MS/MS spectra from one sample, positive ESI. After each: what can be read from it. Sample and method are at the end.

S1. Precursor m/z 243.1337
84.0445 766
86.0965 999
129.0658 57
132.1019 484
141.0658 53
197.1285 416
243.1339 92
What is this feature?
Ion C11H19N2O4+, likely [M+H]+ of C11H18N2O4; structure open. Observed at 525 s.
Assigned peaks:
- 243.1339 C11H19N2O4+ precursor
- 197.1285 C10H17N2O2+ loss of CH2O2
- 141.0658 C6H9N2O2+ loss of C5H10O2
- 132.1019 C6H14NO2+ loss of C5H5NO2
- 129.0658 C5H9N2O2+ loss of C6H10O2
- 86.0965 C5H12N+ loss of C6H7NO4
- 84.0445 C4H6NO+ loss of C7H13NO3
Ranked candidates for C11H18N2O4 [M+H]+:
- 3-(5-butan-2-yl-3,6-dioxopiperazin-2-yl)propanoic acid, CCC(C)C1NC(=O)C(CCC(=O)O)NC1=O (0.04)
- PyroglutamylIsoleucine, CCC(C)C(NC(=O)C1CCC(=O)N1)C(=O)O (0.04)
- Pyroglutamylleucine, CC(C)CC(NC(=O)C1CCC(=O)N1)C(=O)O (0.04)
- none of these (0.88)

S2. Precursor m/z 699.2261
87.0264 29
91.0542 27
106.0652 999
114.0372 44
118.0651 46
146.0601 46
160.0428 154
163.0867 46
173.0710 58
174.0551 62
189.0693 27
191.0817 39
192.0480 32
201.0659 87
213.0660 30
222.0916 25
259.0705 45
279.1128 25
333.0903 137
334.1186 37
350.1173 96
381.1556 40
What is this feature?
Ion C32H39N6O8S2+, likely [M+H]+ of C32H38N6O8S2; structure open. Likely class: Peptidomimetics. Observed at 525 s.
Assigned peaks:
- 174.0551 C10H8NO2+
- 173.0710 C10H9N2O+
- 163.0867 C9H11N2O+
- 160.0428 C6H10NO2S+
- 146.0601 C9H8NO+
- 118.0651 C8H8N+
- 114.0372 C5H8NS+
- 106.0652 C7H8N+
Ranked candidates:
- CC1(C)SC(C(NC(=O)C(N)c2ccccc2)C(=O)NC(C(=O)NC2C(=O)N3C2SC(C)(C)C3C(=O)O)c2ccccc2)NC1C(=O)O as [M+H]+ (0.47)
- Ampicillin, CC1(C)SC2C(NC(=O)C(N)c3ccccc3)C(=O)N2C1C(=O)O as [2M+H]+ (0.20)
- none of these (0.33)

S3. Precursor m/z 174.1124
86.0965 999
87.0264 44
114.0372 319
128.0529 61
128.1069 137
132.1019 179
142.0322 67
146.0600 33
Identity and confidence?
Ion C8H16NO3+, likely [M+H]+ of C8H15NO3; structure open. Likely class: Carboxylic acids and derivatives. Observed at 532 s.
Assigned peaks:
- 132.1019 C6H14NO2+ loss of C2H2O
- 128.1069 C7H14NO+ loss of CH2O2
- 86.0965 C5H12N+ loss of C3H4O3
Ranked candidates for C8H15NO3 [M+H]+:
- N-acetyl-l-leucine, CC(=O)NC(CC(C)C)C(=O)O (0.48)
- N-Acetyl-allo-isoleucine, CCC(C)C(NC(C)=O)C(=O)O (0.06)
- none of these (0.46)

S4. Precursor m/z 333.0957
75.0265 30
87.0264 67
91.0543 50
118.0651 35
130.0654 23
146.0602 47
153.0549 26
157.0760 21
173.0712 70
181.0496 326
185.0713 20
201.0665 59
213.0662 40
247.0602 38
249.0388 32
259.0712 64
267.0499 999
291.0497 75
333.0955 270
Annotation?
No annotation. Observed at 532 s.

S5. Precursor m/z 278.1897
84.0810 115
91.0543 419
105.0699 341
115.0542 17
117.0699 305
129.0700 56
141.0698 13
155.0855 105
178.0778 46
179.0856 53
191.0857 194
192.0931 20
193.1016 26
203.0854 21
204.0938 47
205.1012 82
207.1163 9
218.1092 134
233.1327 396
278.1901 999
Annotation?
[M+H]+ of Amitriptyline (C20H23N); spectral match. CN(C)CCC=C1c2ccccc2CCc2ccccc21. Belongs to Benzenoids > Dibenzocycloheptenes. Observed at 542 s.
Assigned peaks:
- 278.1901 C20H24N+ precursor
- 233.1327 C18H17+ loss of C2H7N
- 218.1092 C17H14+•
- 207.1163 C16H15+ (piece *C=C1c2ccccc2CCc2ccccc21)
- 205.1012 C16H13+ (piece *C=C1c2ccccc2CCc2ccccc21)
- 204.0938 C16H12+•
- 193.1016 C15H13+ loss of C5H11N
- 191.0857 C15H11+ loss of C5H13N
- 179.0856 C14H11+ loss of C6H13N
- 178.0778 C14H10+•
- 155.0855 C12H11+ loss of C8H13N
- 141.0698 C11H9+ loss of C9H15N
- 129.0700 C10H9+ loss of C10H15N
- 117.0699 C9H9+ loss of C11H15N
- 115.0542 C9H7+ loss of C11H17N
- 105.0699 C8H9+ loss of C12H15N
- 91.0543 C7H7+ benzyl/tropylium
- 84.0810 C5H10N+ loss of C15H14

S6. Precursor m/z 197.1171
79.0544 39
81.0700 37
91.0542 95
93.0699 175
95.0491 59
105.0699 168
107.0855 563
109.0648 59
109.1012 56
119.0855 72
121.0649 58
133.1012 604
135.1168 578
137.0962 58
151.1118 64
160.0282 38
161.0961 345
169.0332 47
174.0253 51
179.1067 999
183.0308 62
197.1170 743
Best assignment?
C11H16O3, seen as [M+H]+. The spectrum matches Loliolide, CC1(C)CC(O)CC2(C)OC(=O)C=C12 (MSI level 2). Observed at 546 s.
Assigned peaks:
- 197.1170 C11H17O3+ precursor
- 179.1067 C11H15O2+ loss of H2O
- 161.0961 C11H13O+ loss of 2 H2O
- 151.1118 C10H15O+ loss of CH2O2
- 137.0962 C9H13O+ loss of C2H4O2
- 135.1168 C10H15+ loss of CH2O3
- 133.1012 C10H13+ loss of CH2O2 + H2O
- 121.0649 C8H9O+ loss of C3H8O2
- 119.0855 C9H11+ loss of C2H6O3
- 109.1012 C8H13+ loss of C3H4O3
- 109.0648 C7H9O+ loss of C4H8O2
- 107.0855 C8H11+ loss of C3H6O3
- 105.0699 C8H9+ loss of C3H8O3
- 95.0491 C6H7O+ loss of C5H10O2
- 93.0699 C7H9+ loss of C4H8O3
- 91.0542 C7H7+ loss of C4H10O3
- 81.0700 C6H9+ loss of C5H8O3
- 79.0544 C6H7+ loss of C5H10O3

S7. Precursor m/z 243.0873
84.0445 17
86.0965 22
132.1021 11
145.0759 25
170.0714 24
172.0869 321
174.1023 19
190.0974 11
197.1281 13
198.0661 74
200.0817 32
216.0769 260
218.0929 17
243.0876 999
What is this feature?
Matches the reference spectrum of lumichrome. Formula C12H10N4O2, ion [M+H]+, structure c12cc(C)c(C)cc1nc1nc(O)nc(O)c1n2. Compound class: Organoheterocyclic compounds / Pteridines and derivatives. Observed at 546 s.
Assigned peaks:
- 243.0876 C12H11N4O2+ precursor
- 216.0769 C11H10N3O2+ loss of HCN
- 200.0817 C11H10N3O+ loss of HNCO
- 198.0661 C11H8N3O+ loss of CH3NO
- 172.0869 C10H10N3+ loss of C2HNO2
- 170.0714 C10H8N3+ loss of C2H3NO2
- 145.0759 C9H9N2+ loss of C3H2N2O2

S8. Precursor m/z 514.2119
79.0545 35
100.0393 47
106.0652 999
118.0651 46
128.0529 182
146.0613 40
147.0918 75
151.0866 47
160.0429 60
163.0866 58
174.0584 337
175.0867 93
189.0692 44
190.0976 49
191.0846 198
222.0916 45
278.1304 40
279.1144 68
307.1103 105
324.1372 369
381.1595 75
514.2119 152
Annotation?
Ion C25H32N5O5S+, likely [M+H]+ of C25H31N5O5S; structure open. Observed at 553 s.
Assigned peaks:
- 514.2119 C25H32N5O5S+ precursor
- 381.1595 C17H25N4O4S+ loss of C8H7NO
- 307.1103 C15H19N2O3S+
- 190.0976 C10H12N3O+
- 175.0867 C10H11N2O+
- 174.0584 C7H12NO2S+
- 163.0866 C9H11N2O+
- 160.0429 C6H10NO2S+
- 151.0866 C8H11N2O+
- 147.0918 C9H11N2+
- 128.0529 C6H10NS+
- 118.0651 C8H8N+
- 106.0652 C7H8N+
- 100.0393 C4H6NO2+
Ranked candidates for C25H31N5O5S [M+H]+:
- CC1(C)SC(CNC(=O)C(NC(=O)CNC(=O)C(N)c2ccccc2)c2ccccc2)NC1C(=O)O (in silico) (0.11)
- none of these (0.89)

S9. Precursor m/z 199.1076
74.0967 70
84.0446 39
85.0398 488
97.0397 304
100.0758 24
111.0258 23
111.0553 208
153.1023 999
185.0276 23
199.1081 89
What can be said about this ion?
Composition C9H15N2O3+; not identified further. Likely class: Carboxylic acids and derivatives. Possibly formed in the source. Observed at 561 s.
Assigned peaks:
- 199.1081 C9H15N2O3+ precursor
- 153.1023 C8H13N2O+ loss of CH2O2
- 111.0553 C5H7N2O+ loss of C4H8O2
- 97.0397 C4H5N2O+ loss of C5H10O2
- 85.0398 C3H5N2O+ loss of C6H10O2
- 74.0967 C4H12N+ loss of C5H3NO3

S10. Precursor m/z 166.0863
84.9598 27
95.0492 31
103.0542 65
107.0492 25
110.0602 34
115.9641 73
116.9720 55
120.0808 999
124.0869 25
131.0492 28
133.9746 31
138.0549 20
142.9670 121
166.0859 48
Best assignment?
Composition C9H12NO2+; not identified further. Observed at 566 s.
Assigned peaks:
- 166.0859 C9H12NO2+ precursor
- 120.0808 C8H10N+ loss of CH2O2
- 103.0542 C8H7+ loss of CH5NO2

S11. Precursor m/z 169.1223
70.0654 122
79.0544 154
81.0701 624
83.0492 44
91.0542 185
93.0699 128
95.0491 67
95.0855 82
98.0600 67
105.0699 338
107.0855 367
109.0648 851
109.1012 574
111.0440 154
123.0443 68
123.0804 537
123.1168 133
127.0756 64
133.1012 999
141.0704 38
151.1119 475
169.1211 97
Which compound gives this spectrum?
Precursor ion composition C10H17O2+; no structure assigned. Observed at 569 s.
Assigned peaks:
- 169.1211 C10H17O2+ precursor
- 151.1119 C10H15O+ loss of H2O
- 133.1012 C10H13+ loss of 2 H2O
- 127.0756 C7H11O2+ loss of C3H6
- 123.1168 C9H15+ loss of CH2O2
- 123.0804 C8H11O+ loss of C2H6O
- 111.0440 C6H7O2+ loss of C4H10
- 109.1012 C8H13+ loss of C2H4O2
- 109.0648 C7H9O+ loss of C3H8O
- 107.0855 C8H11+ loss of C2H6O2
- 105.0699 C8H9+ loss of C2H8O2
- 95.0855 C7H11+ loss of C3H6O2
- 95.0491 C6H7O+ loss of C4H10O
- 93.0699 C7H9+ loss of C3H8O2
- 91.0542 C7H7+ loss of C3H10O2
- 83.0492 C5H7O+ loss of C5H10O
- 81.0701 C6H9+ loss of C4H8O2
- 79.0544 C6H7+ loss of C4H10O2

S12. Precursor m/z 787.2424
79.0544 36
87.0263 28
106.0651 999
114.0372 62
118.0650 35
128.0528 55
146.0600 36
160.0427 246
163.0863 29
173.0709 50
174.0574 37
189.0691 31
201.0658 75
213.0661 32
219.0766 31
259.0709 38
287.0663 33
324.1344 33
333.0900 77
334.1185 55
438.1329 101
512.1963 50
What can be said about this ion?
Unassigned. Observed at 570 s.

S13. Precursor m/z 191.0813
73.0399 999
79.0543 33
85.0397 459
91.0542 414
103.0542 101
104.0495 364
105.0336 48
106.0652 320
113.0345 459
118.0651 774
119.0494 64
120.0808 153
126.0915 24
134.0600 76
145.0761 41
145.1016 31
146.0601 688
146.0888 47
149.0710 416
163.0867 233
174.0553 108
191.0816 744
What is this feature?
Ion C10H11N2O2+, likely [M+H]+ of C10H10N2O2; structure open. Observed at 573 s.
Assigned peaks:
- 191.0816 C10H11N2O2+ precursor
- 174.0553 C10H8NO2+ loss of NH3
- 163.0867 C9H11N2O+ loss of CO
- 149.0710 C8H9N2O+ loss of C2H2O
- 146.0601 C9H8NO+ loss of CH3NO
- 145.0761 C9H9N2+ loss of CH2O2
- 134.0600 C8H8NO+ loss of C2H3NO
- 120.0808 C8H10N+ loss of C2HNO2
- 119.0494 C8H7O+ loss of C2H4N2O
- 118.0651 C8H8N+ loss of C2H3NO2
- 113.0345 C4H5N2O2+ loss of C6H6
- 106.0652 C7H8N+ loss of C3H3NO2
- 105.0336 C7H5O+ loss of C3H6N2O
- 104.0495 C7H6N+ loss of C3H5NO2
- 103.0542 C8H7+ loss of C2H4N2O2
- 91.0542 C7H7+ loss of C3H4N2O2
- 85.0397 C3H5N2O+ loss of C7H6O
- 73.0399 C2H5N2O+ loss of C8H6O

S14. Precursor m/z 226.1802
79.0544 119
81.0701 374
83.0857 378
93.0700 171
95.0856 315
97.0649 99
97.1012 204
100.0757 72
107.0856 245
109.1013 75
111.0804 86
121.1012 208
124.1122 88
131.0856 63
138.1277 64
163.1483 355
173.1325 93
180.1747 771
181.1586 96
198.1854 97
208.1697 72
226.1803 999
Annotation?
Level 3: related to the [M+H-H2O]+ ion of Brassylic acid, O=C(O)CCCCCCCCCCCC(=O)O, with +HN -O (-0.9840 Da). That gives C13H24NO2+. Reads as O replaced by NH (such as acid to amide). The scaffold is a hypothesis. Observed at 598 s.
Assigned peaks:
- 226.1803 C13H24NO2+ precursor
- 208.1697 C13H22NO+ loss of H2O
- 181.1586 C12H21O+ loss of CH3NO
- 180.1747 C12H22N+ loss of CH2O2
- 173.1325 C13H17+ loss of 2 H2O + NH3
- 163.1483 C12H19+ loss of CH5NO2
- 138.1277 C9H16N+ loss of C4H8O2
- 131.0856 C10H11+ loss of C3H13NO2
- 124.1122 C8H14N+ loss of C5H10O2
- 121.1012 C9H13+ loss of C4H11NO2
- 111.0804 C7H11O+ loss of C6H13NO
- 109.1013 C8H13+ loss of C5H11NO2
- 107.0856 C8H11+ loss of C5H13NO2
- 100.0757 C5H10NO+ loss of C8H14O
- 97.1012 C7H13+ loss of C6H11NO2
- 97.0649 C6H9O+ loss of C7H15NO
- 95.0856 C7H11+ loss of C6H13NO2
- 93.0700 C7H9+ loss of C6H15NO2
- 83.0857 C6H11+ loss of C7H13NO2
- 81.0701 C6H9+ loss of C7H15NO2
- 79.0544 C6H7+ loss of C7H17NO2

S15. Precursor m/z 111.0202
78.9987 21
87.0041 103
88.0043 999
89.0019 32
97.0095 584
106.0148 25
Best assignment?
Not annotated. Observed at 602 s.

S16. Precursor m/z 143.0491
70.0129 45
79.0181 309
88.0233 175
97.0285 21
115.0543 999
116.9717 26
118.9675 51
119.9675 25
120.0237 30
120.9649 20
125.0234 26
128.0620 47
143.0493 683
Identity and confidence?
Composition C10H7O+; not identified further. Observed at 604 s.
Assigned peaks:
- 143.0493 C10H7O+ precursor
- 115.0543 C9H7+ loss of CO
- 79.0181 C5H3O+ loss of C5H4

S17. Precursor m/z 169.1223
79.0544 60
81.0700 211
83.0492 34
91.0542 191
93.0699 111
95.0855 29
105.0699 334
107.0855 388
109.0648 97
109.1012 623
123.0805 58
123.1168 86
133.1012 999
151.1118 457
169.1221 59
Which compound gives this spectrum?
Ion C10H17O2+, likely [M+H]+ of C10H16O2; structure open. Likely class: Lactones. Observed at 611 s.
Assigned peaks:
- 169.1221 C10H17O2+ precursor
- 151.1118 C10H15O+ loss of H2O
- 133.1012 C10H13+ loss of 2 H2O
- 123.1168 C9H15+ loss of CH2O2
- 123.0805 C8H11O+ loss of C2H6O
- 109.1012 C8H13+ loss of C2H4O2
- 109.0648 C7H9O+ loss of C3H8O
- 107.0855 C8H11+ loss of C2H6O2
- 105.0699 C8H9+ loss of C2H8O2
- 93.0699 C7H9+ loss of C3H8O2
- 91.0542 C7H7+ loss of C3H10O2
- 81.0700 C6H9+ loss of C4H8O2
- 79.0544 C6H7+ loss of C4H10O2

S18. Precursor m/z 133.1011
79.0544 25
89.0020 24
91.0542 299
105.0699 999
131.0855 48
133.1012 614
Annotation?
Composition C10H13+; not identified further. Observed at 612 s.
Assigned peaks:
- 133.1012 C10H13+ precursor
- 105.0699 C8H9+ loss of C2H4
- 91.0542 C7H7+ loss of C3H6

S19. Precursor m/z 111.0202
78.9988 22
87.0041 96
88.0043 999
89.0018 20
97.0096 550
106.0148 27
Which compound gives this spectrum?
Unknown. Observed at 613 s.

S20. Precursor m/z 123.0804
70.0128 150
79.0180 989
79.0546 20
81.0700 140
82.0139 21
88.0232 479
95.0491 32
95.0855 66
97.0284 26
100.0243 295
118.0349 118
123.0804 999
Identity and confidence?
Ion C8H11O+, likely [M+H]+ of C8H10O; structure open. Observed at 623 s.
Assigned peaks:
- 123.0804 C8H11O+ precursor
- 95.0855 C7H11+ loss of CO
- 81.0700 C6H9+ loss of C2H2O
- 79.0180 C5H3O+ loss of C3H8

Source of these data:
Source: Penicillium
Mass spectrometer: Q Exactive
Preparation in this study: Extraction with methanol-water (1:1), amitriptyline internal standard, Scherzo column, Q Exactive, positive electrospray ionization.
Material: fungal Filtrate
Method: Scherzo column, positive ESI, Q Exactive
Extract: methanol-water (1:1)
Dataset: Tomato Endophyte Positive Mode
Repository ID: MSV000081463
